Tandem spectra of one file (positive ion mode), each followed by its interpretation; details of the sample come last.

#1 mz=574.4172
# large
89.0599 [C4H9O2+], 103.0755 [C5H11O2+], 111.0806 [C7H11O+], 117.0911 [C6H13O2+], 133.0863 [C6H13O3+], 143.1071 [C8H15O2+], 147.1017 [C7H15O3+], 169.1225 [C10H17O2+]
# small
75.0444, 83.0859 [C6H11+], 87.0444 [C4H7O2+], 99.0805, 101.0599 [C5H9O2+], 103.0388 [C4H7O3+], 115.0754 [C6H11O2+], 131.0705 [C6H11O3+], 145.0870, 155.1071 [C9H15O2+], 161.1178 [C8H17O3+], 163.0771, 173.1171 [C9H17O3+], 175.1332 [C9H19O3+], 191.1283 [C9H19O4+], 205.1430 [C10H21O4+], 249.0853, 262.9539, 292.1570, 331.1167, 334.3392, 447.3474
What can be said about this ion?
Ion C27H60NO11+, likely [M+NH4]+ of C27H56O11; structure open. Confidence 0.93. RT = 439 s

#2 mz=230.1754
# large
135.1171 [C10H15+ (C2H9NO3 lost)], 152.1435 [C10H18N+ (C2H6O3 lost)], 153.1276 [C10H17O+ (C2H7NO2 lost)], 198.1491 [C11H20NO2+ (CH4O lost)]
# small
81.0702 [C6H9+], 83.0857, 93.0700 [C7H9+], 95.0855 [C7H11+], 97.0650 [C6H9O+], 107.0857 [C8H11+], 121.1015, 145.1012, 163.1116 [C11H15O+ (CH9NO2 lost)], 170.1539 [C10H20NO+ (C2H4O2 lost)], 180.1388
Best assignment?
Ion C12H24NO3+, likely [M+H]+ of C12H23NO3; structure open. Confidence 1.00. RT = 445 s

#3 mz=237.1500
# large
85.0650 [C5H9O+], 93.0701 [C7H9+], 95.0859 [C7H11+], 99.0441 [C5H7O2+], 105.0702 [C8H9+], 107.0857 [C8H11+], 109.0650 [C7H9O+], 109.1014 [C8H13+], 111.0441 [C6H7O2+], 119.0858 [C9H11+], 121.0650 [C8H9O+], 121.1013 [C9H13+], 123.0808 [C8H11O+], 131.0858 [C10H11+], 133.1014 [C10H13+], 135.0804 [C9H11O+], 135.1170 [C10H15+], 137.0965 [C9H13O+], 145.1012 [C11H13+ (C3H8O3 lost)], 149.0964 [C10H13O+ (C4H8O2 lost)], 149.1332 [C11H17+ (C3H4O3 lost)], 159.1170 [C12H15+ (C2H6O3 lost)], 161.0965 [C11H13O+ (C3H8O2 lost)], 167.1066 [C10H15O2+ (C4H6O lost)], 173.1329 [C13H17+ (CH2O2 + H2O lost)], 177.0918 [C11H13O2+ (C3H8O lost)], 177.1276 [C12H17O+ (C2H4O2 lost)], 179.1071 [C11H15O2+ (C3H6O lost)], 191.1433 [C13H19O+ (CH2O2 lost)], 201.1283 [C14H17O+ (2 H2O lost)], 219.1384 [C14H19O2+ (H2O lost)], 237.1487 [precursor]
# small
81.0702 [C6H9+], 163.1123 [C11H15O+ (C3H6O2 lost)], 163.1485 [C12H19+ (C2H2O3 lost)], 219.0658
Annotation?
Composition C14H21O3+; not identified further. Confidence 1.00. RT = 449 s

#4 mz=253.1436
# large
99.0442 [C5H7O2+], 107.0856 [C8H11+], 123.0806 [C8H11O+], 133.1013 [C10H13+], 135.0806 [C9H11O+], 147.1170 [C11H15+], 175.1120 [C12H15O+ (C2H6O3 lost)], 177.0913 [C11H13O2+ (C3H8O2 lost)], 193.1226 [C12H17O2+ (C2H4O2 lost)], 195.1018 [C11H15O3+ (C3H6O lost)], 217.1228 [C14H17O2+ (2 H2O lost)], 235.1332 [C14H19O3+ (H2O lost)], 253.1434 [precursor]
# small
95.0856 [C7H11+], 105.0700 [C8H9+], 109.0649 [C7H9O+], 109.1014 [C8H13+], 119.0857 [C9H11+], 121.1013 [C9H13+], 131.0858 [C10H11+], 137.0965 [C9H13O+], 149.0962 [C10H13O+], 151.0757 [C9H11O2+], 157.1016, 159.0807 [C11H11O+ (C3H10O3 lost)], 160.0886, 165.0912 [C10H13O2+ (C4H8O2 lost)], 165.1277 [C11H17O+ (C3H4O3 lost)], 171.1170 [C13H15+ (CH6O4 lost)], 189.1277 [C13H17O+ (CH2O2 + H2O lost)], 207.1388 [C13H19O2+ (CH2O2 lost)], 217.1582
Annotation?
Level 3: related to the [M+H-H2O]+ ion of artemisinin, CC1CCC2C(C)C(=O)OC3OC4(C)CCC1C32OO4, with -C (-12.0000 Da). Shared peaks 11, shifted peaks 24. That gives C14H21O4+. The link is tentative. RT = 456 s

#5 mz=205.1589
# large
81.0701 [C6H9+], 95.0493 [C6H7O+], 95.0857 [C7H11+], 105.0701 [C8H9+], 107.0857 [C8H11+ (C6H10O lost)], 109.0650 [C7H9O+ (C7H12 lost)], 109.1014 [C8H13+ (C6H8O lost)], 119.0857 [C9H11+ (C5H10O lost)], 121.1014 [C9H13+ (C5H8O lost)], 123.0806 [C8H11O+ (C6H10 lost)], 123.1170 [C9H15+ (C5H6O lost)], 135.0806 [C9H11O+ (C5H10 lost)], 145.1014 [C11H13+ (C3H8O lost)], 147.1170 [C11H15+ (C3H6O lost)], 149.0964 [C10H13O+ (C4H8 lost)], 161.1327 [C12H17+ (C2H4O lost)], 163.1484 [C12H19+ (C2H2O lost)], 187.1484 [C14H19+ (H2O lost)], 205.1591 [precursor]
# small
79.0545 [C6H7+], 83.0858 [C6H11+], 85.0651, 91.0542 [C7H7+], 93.0700 [C7H9+], 97.0649 [C6H9O+], 99.0808, 111.0804 [C7H11O+ (C7H10 lost)], 117.0700, 121.0650 [C8H9O+ (C6H12 lost)], 125.0961, 131.0858 [C10H11+ (C4H10O lost)], 133.1013 [C10H13+ (C4H8O lost)], 135.1169 [C10H15+ (C4H6O lost)], 159.1173 [C12H15+ (C2H6O lost)], 163.1122 [C11H15O+ (C3H6 lost)], 177.1278 [C12H17O+ (C2H4 lost)]
Which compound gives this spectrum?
Composition C14H21O+; not identified further. Confidence 1.00. RT = 459 s

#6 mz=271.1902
# large
95.0857 [C7H11+], 107.0857 [C8H11+], 109.1014 [C8H13+], 115.0756 [C6H11O2+], 119.0857 [C9H11+], 149.1328 [C11H17+], 189.1641 [C14H21+ (CH6O4 lost)], 217.1592 [C15H21O+ (3 H2O lost)]
# small
81.0702 [C6H9+], 83.0858 [C6H11+], 85.0650 [C5H9O+], 97.0650 [C6H9O+], 101.0598 [C5H9O2+], 111.0441, 111.0806 [C7H11O+], 121.1013 [C9H13+], 123.1169 [C9H15+], 125.0963 [C8H13O+], 125.1327 [C9H17+], 129.0912 [C7H13O2+], 133.1014 [C10H13+], 135.0807 [C9H11O+], 137.0966 [C9H13O+], 143.0706 [C7H11O3+], 147.1172 [C11H15+], 159.1173 [C12H15+], 165.1641 [C12H21+], 167.1432 [C11H19O+], 175.1119, 175.1486 [C13H19+ (C2H8O4 lost)], 177.1276 [C12H17O+ (C3H10O3 lost)], 193.1591 [C13H21O+ (C2H6O3 lost)], 207.1748 [C14H23O+ (CH2O2 + H2O lost)], 225.1852 [C14H25O2+ (CH2O2 lost)], 235.1695 [C15H23O2+ (2 H2O lost)], 253.1800 [C15H25O3+ (H2O lost)]
Best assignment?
Ion C15H27O4+, likely [M+H]+ of C15H26O4; structure open. Confidence 0.92. RT = 461 s

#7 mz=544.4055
# large
101.0598 [C5H9O2+], 103.0754 [C5H11O2+], 117.0911 [C6H13O2+], 161.1175 [C8H17O3+], 175.1331 [C9H19O3+], 219.1596 [C11H23O4+]
# small
101.0961 [C6H13O+], 115.0757 [C6H11O2+], 131.0704 [C6H11O3+], 212.1284 [C11H18NO3+], 233.1747 [C12H25O4+], 277.2002 [C14H29O5+], 447.3454
What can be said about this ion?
Ion C26H58NO10+, likely [M+NH4]+ of C26H54O10; structure open. Confidence 0.95. RT = 470 s.
Chance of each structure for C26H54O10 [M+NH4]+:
- CC(O)COC(C)COC(C)COC(C)COC(C)COC(C)COC(C)COC(C)COCCO (in silico) (0.13)
- CC(CO)OCC(C)OCC(C)OCC(C)OCC(C)OCC(C)OCC(C)OCC(C)OCCO (in silico) (0.08)
- other (0.79)

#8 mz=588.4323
# large
89.0598 [C4H9O2+], 101.0599 [C5H9O2+], 103.0755 [C5H11O2+], 117.0911 [C6H13O2+], 147.1017 [C7H15O3+], 161.1175 [C8H17O3+]
# small
87.0443 [C4H7O2+], 115.0752 [C6H11O2+], 133.0860 [C6H13O3+], 175.1330 [C9H19O3+], 205.1443 [C10H21O4+], 219.1597 [C11H23O4+], 447.3468
What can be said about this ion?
Ion C28H62NO11+, likely [M+NH4]+ of C28H58O11; structure open. Likely class: Organooxygen compounds. Confidence 0.95. RT = 471 s

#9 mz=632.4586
# large
89.0598 [C4H9O2+], 101.0598 [C5H9O2+], 103.0754 [C5H11O2+], 117.0910 [C6H13O2+], 133.0861 [C6H13O3+], 147.1018 [C7H15O3+], 161.1175 [C8H17O3+], 205.1436 [C10H21O4+]
# small
75.0442 [C3H7O2+], 87.0441 [C4H7O2+], 99.0809 [C6H11O+], 101.0963, 115.0753 [C6H11O2+], 143.1065, 173.1168 [C9H17O3+], 175.1332 [C9H19O3+], 191.1283 [C9H19O4+], 219.1591 [C11H23O4+], 233.1763, 249.1696, 307.2105, 447.3462, 448.3498
Which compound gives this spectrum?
Ion C30H66NO12+, likely [M+NH4]+ of C30H62O12; structure open. Likely class: Organooxygen compounds. Confidence 0.99. RT = 471 s

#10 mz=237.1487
# large
109.1013 [C8H13+], 111.0442 [C6H7O2+], 137.0964 [C9H13O+], 177.1276 [C12H17O+ (C2H4O2 lost)], 179.1067 [C11H15O2+ (C3H6O lost)], 191.1432 [C13H19O+ (CH2O2 lost)], 219.1383 [C14H19O2+ (H2O lost)], 237.1487 [precursor]
# small
81.0700 [C6H9+], 93.0701 [C7H9+], 95.0857 [C7H11+], 97.0649 [C6H9O+], 105.0701 [C8H9+], 107.0855 [C8H11+], 109.0647 [C7H9O+], 115.0753 [C6H11O2+], 119.0856 [C9H11+], 121.1011 [C9H13+], 123.0439 [C7H7O2+], 123.0804 [C8H11O+], 133.1017 [C10H13+], 135.0808 [C9H11O+], 135.1169 [C10H15+], 137.0596 [C8H9O2+], 149.0962 [C10H13O+ (C4H8O2 lost)], 149.1326 [C11H17+ (C3H4O3 lost)], 151.0755 [C9H11O2+ (C5H10O lost)], 159.1171 [C12H15+ (C2H6O3 lost)], 161.0961 [C11H13O+ (C3H8O2 lost)], 163.0756 [C10H11O2+ (C4H10O lost)], 163.1114 [C11H15O+ (C3H6O2 lost)], 165.0910 [C10H13O2+ (C4H8O lost)], 173.1326 [C13H17+ (CH2O2 + H2O lost)], 177.0912 [C11H13O2+ (C3H8O lost)], 195.1384 [C12H19O2+ (C2H2O lost)], 219.1023
Annotation?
Composition C14H21O3+; not identified further. Confidence 1.00. RT = 481 s

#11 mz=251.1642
# large
95.0854 [C7H11+], 105.0701 [C8H9+], 107.0856 [C8H11+], 121.0288 [C7H5O2+], 121.1013 [C9H13+], 123.0806 [C8H11O+], 145.1014 [C11H13+], 147.1169 [C11H15+], 149.0600 [C9H9O2+], 163.1120 [C11H15O+ (C4H8O2 lost)], 187.1486 [C14H19+ (CH2O2 + H2O lost)], 191.1071 [C12H15O2+ (C3H8O lost)], 191.1433 [C13H19O+ (C2H4O2 lost)], 205.1227 [C13H17O2+ (C2H6O lost)], 205.1588 [C14H21O+ (CH2O2 lost)], 233.1175, 233.1534 [C15H21O2+ (H2O lost)], 251.1638 [precursor]
# small
93.0698 [C7H9+], 99.0440 [C5H7O2+], 109.0648 [C7H9O+], 109.1012 [C8H13+], 119.0857 [C9H11+], 131.0856 [C10H11+], 133.1014 [C10H13+], 135.0807 [C9H11O+], 137.0959 [C9H13O+], 149.0960 [C10H13O+], 157.1015 [C12H13+ (C3H10O3 lost)], 159.1176 [C12H15+ (C3H8O3 lost)], 163.1480 [C12H19+ (C3H4O3 lost)], 173.1324 [C13H17+ (C2H6O3 lost)], 175.1117 [C12H15O+ (C3H8O2 lost)], 177.0912 [C11H13O2+ (C4H10O lost)], 215.1431 [C15H19O+ (2 H2O lost)], 222.9600
What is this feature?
Ion C15H23O3+, likely [M+H]+ of C15H22O3; structure open. Confidence 0.94. RT = 482 s

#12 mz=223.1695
# large
107.0856 [C8H11+], 119.0856 [C9H11+], 121.1012 [C9H13+], 145.1013 [C11H13+ (C3H10O2 lost)], 147.1170 [C11H15+ (C3H8O2 lost)], 149.0235, 149.0962 [C10H13O+ (C4H10O lost)], 161.1326 [C12H17+ (C2H6O2 lost)], 163.1483 [C12H19+ (C2H4O2 lost)], 176.9808, 187.1483 [C14H19+ (2 H2O lost)], 199.9967, 205.1589 [C14H21O+ (H2O lost)], 223.1694 [precursor]
# small
81.0701 [C6H9+], 93.0700 [C7H9+], 95.0492 [C6H7O+], 95.0856 [C7H11+], 99.0442 [C5H7O2+], 105.0699 [C8H9+], 109.1013 [C8H13+], 111.0441 [C6H7O2+], 113.0598 [C6H9O2+], 123.0804 [C8H11O+], 125.0961 [C8H13O+ (C6H10O lost)], 131.0856, 133.1013 [C10H13+ (C4H10O2 lost)], 135.0803 [C9H11O+ (C5H12O lost)], 135.1169 [C10H15+ (C4H8O2 lost)], 137.0962 [C9H13O+ (C5H10O lost)], 159.1170 [C12H15+ (C2H8O2 lost)], 163.1120 [C11H15O+ (C3H8O lost)], 177.1274 [C12H17O+ (C2H6O lost)], 177.1637 [C13H21+ (CH2O2 lost)], 194.9913, 205.1246
Which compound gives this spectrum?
Composition C14H23O2+; not identified further. Confidence 1.00. RT = 482 s

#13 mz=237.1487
# large
93.0700 [C7H9+], 95.0856 [C7H11+], 105.0698 [C8H9+], 107.0856 [C8H11+], 109.1014 [C8H13+], 121.0649 [C8H9O+], 121.1013 [C9H13+], 131.0857 [C10H11+], 133.1011 [C10H13+], 135.1168 [C10H15+], 139.0754 [C8H11O2+ (C6H10O lost)], 149.1329 [C11H17+ (C3H4O3 lost)], 159.1172 [C12H15+ (C2H6O3 lost)], 163.0392, 173.1326 [C13H17+ (CH2O2 + H2O lost)], 177.1275 [C12H17O+ (C2H4O2 lost)], 179.1069 [C11H15O2+ (C3H6O lost)], 191.1433 [C13H19O+ (CH2O2 lost)], 201.1270 [C14H17O+ (2 H2O lost)], 205.1225 [C13H17O2+ (CH4O lost)], 219.1382 [C14H19O2+ (H2O lost)], 237.1479 [precursor]
# small
81.0700 [C6H9+], 99.0443 [C5H7O2+], 109.0649 [C7H9O+], 119.0856 [C9H11+], 123.0806 [C8H11O+], 135.0807 [C9H11O+], 137.0962 [C9H13O+], 149.0964 [C10H13O+ (C4H8O2 lost)], 153.0911 [C9H13O2+ (C5H8O lost)], 163.1121 [C11H15O+ (C3H6O2 lost)], 177.0923, 183.1171 [C14H15+ (3 H2O lost)], 195.0805, 219.1022
Best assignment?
Ion C14H21O3+, likely [M+H]+ of C14H20O3; structure open. Confidence 0.88. RT = 487 s

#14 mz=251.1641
# large
99.0441 [C5H7O2+], 133.1011 [C10H13+], 191.1434 [C13H19O+ (C2H4O2 lost)], 233.1538 [C15H21O2+ (H2O lost)], 251.1634 [precursor]
# small
91.0542 [C7H7+], 93.0700 [C7H9+], 95.0856 [C7H11+], 97.0648 [C6H9O+], 105.0698 [C8H9+], 107.0856 [C8H11+], 109.0649 [C7H9O+], 109.1013 [C8H13+], 119.0856 [C9H11+], 121.0652 [C8H9O+], 121.1013 [C9H13+], 123.0805 [C8H11O+], 131.0857 [C10H11+], 135.0805 [C9H11O+], 135.1167 [C10H15+], 137.0963 [C9H13O+], 145.1013 [C11H13+], 147.1170 [C11H15+], 149.0962 [C10H13O+], 159.1171 [C12H15+ (C3H8O3 lost)], 163.1121 [C11H15O+ (C4H8O2 lost)], 173.1328 [C13H17+ (C2H6O3 lost)], 175.1121 [C12H15O+ (C3H8O2 lost)], 179.1062 [C11H15O2+ (C4H8O lost)], 187.1485 [C14H19+ (CH2O2 + H2O lost)], 191.1068 [C12H15O2+ (C3H8O lost)], 205.1228 [C13H17O2+ (C2H6O lost)], 205.1588 [C14H21O+ (CH2O2 lost)], 215.1441 [C15H19O+ (2 H2O lost)], 222.9610, 233.1172
Annotation?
Composition C15H23O3+; not identified further. Confidence 1.00. RT = 488 s

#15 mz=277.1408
# large
84.9598, 123.0417 [C5H8NaO2+], 165.0524 [C7H10NaO3+], 212.9463, 230.9570, 277.1414 [precursor]
# small
81.0700 [C6H9+], 107.0855 [C8H11+], 109.0648, 109.1012, 119.0856 [C9H11+], 121.0634 [C6H10NaO+], 121.1014, 123.0207, 123.0807 [C8H11O+], 137.0964 [C9H13O+], 147.1169, 151.0756, 159.1170 [C12H15+], 163.0735 [C8H12NaO2+], 171.1171 [C13H15+], 175.1112, 177.0905 [C11H13O2+], 189.0898 [C10H14NaO2+ (C4H8O2 lost)], 189.1269, 199.1120 [C14H15O+ (H7NaO3 lost)], 217.1221 [C14H17O2+ (H5NaO2 lost)], 219.1389 [C14H19O2+ (H3NaO2 lost)], 231.1378, 235.9624, 241.1601, 248.8918, 259.1332, 259.1692
Annotation?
Composition C14H22NaO4+; not identified further. This ion alone may not settle the call. Confidence 0.96. RT = 494 s

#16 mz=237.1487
# large
81.0700 [C6H9+], 83.0493 [C5H7O+], 83.0858 [C6H11+], 93.0699 [C7H9+], 95.0855 [C7H11+], 99.0441, 105.0700 [C8H9+], 107.0857 [C8H11+], 109.1012 [C8H13+], 111.0443, 119.0856 [C9H11+], 121.1013 [C9H13+], 123.0805 [C8H11O+], 133.1015 [C10H13+], 135.0806 [C9H11O+], 135.1166 [C10H15+], 137.0962 [C9H13O+], 145.1015 [C11H13+ (C3H8O3 lost)], 149.0964 [C10H13O+ (C4H8O2 lost)], 149.1323 [C11H17+ (C3H4O3 lost)], 153.0910, 159.1172 [C12H15+ (C2H6O3 lost)], 161.0962 [C11H13O+ (C3H8O2 lost)], 173.1324 [C13H17+ (CH2O2 + H2O lost)], 175.1484 [C13H19+ (CH2O3 lost)], 177.1275 [C12H17O+ (C2H4O2 lost)], 179.1071 [C11H15O2+ (C3H6O lost)], 191.1431 [C13H19O+ (CH2O2 lost)], 195.1384, 201.1274 [C14H17O+ (2 H2O lost)], 219.1382 [C14H19O2+ (H2O lost)], 219.1736, 237.1484 [precursor]
# small
109.0649 [C7H9O+], 131.0855 [C10H11+], 163.1119 [C11H15O+ (C3H6O2 lost)]
What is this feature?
Level 3: related to the [M+H-2H2O]+ ion of Dihydroartemisinin, CC1CCC2C(C)C(O)OC3OC4(C)CCC1C32OO4, with -C (-12.0000 Da). 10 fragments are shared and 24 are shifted. Ion formula C14H21O3+. The scaffold is a hypothesis. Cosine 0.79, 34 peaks. RT = 496 s

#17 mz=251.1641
# large
147.1169 [C11H15+], 175.1119 [C12H15O+ (C3H8O2 lost)], 205.1588 [C14H21O+ (CH2O2 lost)], 251.1642 [precursor]
# small
105.0699 [C8H9+], 119.0856 [C9H11+], 131.0855 [C10H11+], 133.1011 [C10H13+], 145.1013 [C11H13+], 149.0962 [C10H13O+], 155.0854 [C12H11+ (C3H12O3 lost)], 157.1013 [C12H13+ (C3H10O3 lost)], 159.1169 [C12H15+ (C3H8O3 lost)], 163.1118 [C11H15O+ (C4H8O2 lost)], 173.1326 [C13H17+ (C2H6O3 lost)], 187.1482 [C14H19+ (CH2O2 + H2O lost)], 189.1642, 191.1066 [C12H15O2+ (C3H8O lost)], 191.1430 [C13H19O+ (C2H4O2 lost)], 197.1326 [C15H17+ (3 H2O lost)], 215.1433 [C15H19O+ (2 H2O lost)], 233.1537 [C15H21O2+ (H2O lost)]
What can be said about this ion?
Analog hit: parthenolide | C=C1C(=O)OC2C1CCC(C)=CCCC1(C)OC21 | [M+H]+ | delta +2.0157 | +H2. 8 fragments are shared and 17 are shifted. Likely C15H22O3, observed as [M+H]+. Treat the relationship as a lead only. RT = 500 s

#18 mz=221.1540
# large
161.1328 [C12H17+ (C2H4O2 lost)], 174.9850, 203.1434 [C14H19O+ (H2O lost)], 221.1540 [precursor]
# small
81.0702 [C6H9+], 90.9768, 93.0698 [C7H9+], 95.0859 [C7H11+], 99.0442 [C5H7O2+], 105.0700 [C8H9+], 107.0855 [C8H11+], 109.0648 [C7H9O+], 109.1011 [C8H13+], 113.0960, 119.0856 [C9H11+], 121.1012 [C9H13+], 123.0804 [C8H11O+ (C6H10O lost)], 133.1014 [C10H13+ (C4H8O2 lost)], 135.0806 [C9H11O+ (C5H10O lost)], 135.1168 [C10H15+ (C4H6O2 lost)], 143.0857 [C11H11+ (C3H10O2 lost)], 145.1011 [C11H13+ (C3H8O2 lost)], 147.0805 [C10H11O+ (C4H10O lost)], 147.1169 [C11H15+ (C3H6O2 lost)], 157.1016 [C12H13+ (C2H8O2 lost)], 159.1172 [C12H15+ (C2H6O2 lost)], 161.0969 [C11H13O+ (C3H8O lost)], 163.1125 [C11H15O+ (C3H6O lost)], 175.1122 [C12H15O+ (C2H6O lost)], 175.1484 [C13H19+ (CH2O2 lost)], 177.1274, 179.1433 [C12H19O+ (C2H2O lost)], 185.1329 [C14H17+ (2 H2O lost)], 198.0012, 203.1069, 203.1798
What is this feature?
Composition C14H21O2+; not identified further. Confidence 1.00. RT = 501 s

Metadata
Organism: Pseudo-nitzschia multiseries
Instrument: Q-Exactive
Study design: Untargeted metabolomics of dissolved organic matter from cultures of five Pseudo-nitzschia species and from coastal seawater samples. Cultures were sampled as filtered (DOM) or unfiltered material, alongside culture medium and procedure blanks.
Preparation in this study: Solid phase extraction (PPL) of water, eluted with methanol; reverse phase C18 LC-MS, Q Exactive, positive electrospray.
Sample: material: culture dissolved organic matter; extract: filtered (DOM)
Study: Pseudonitzschia Metabolomes
Repository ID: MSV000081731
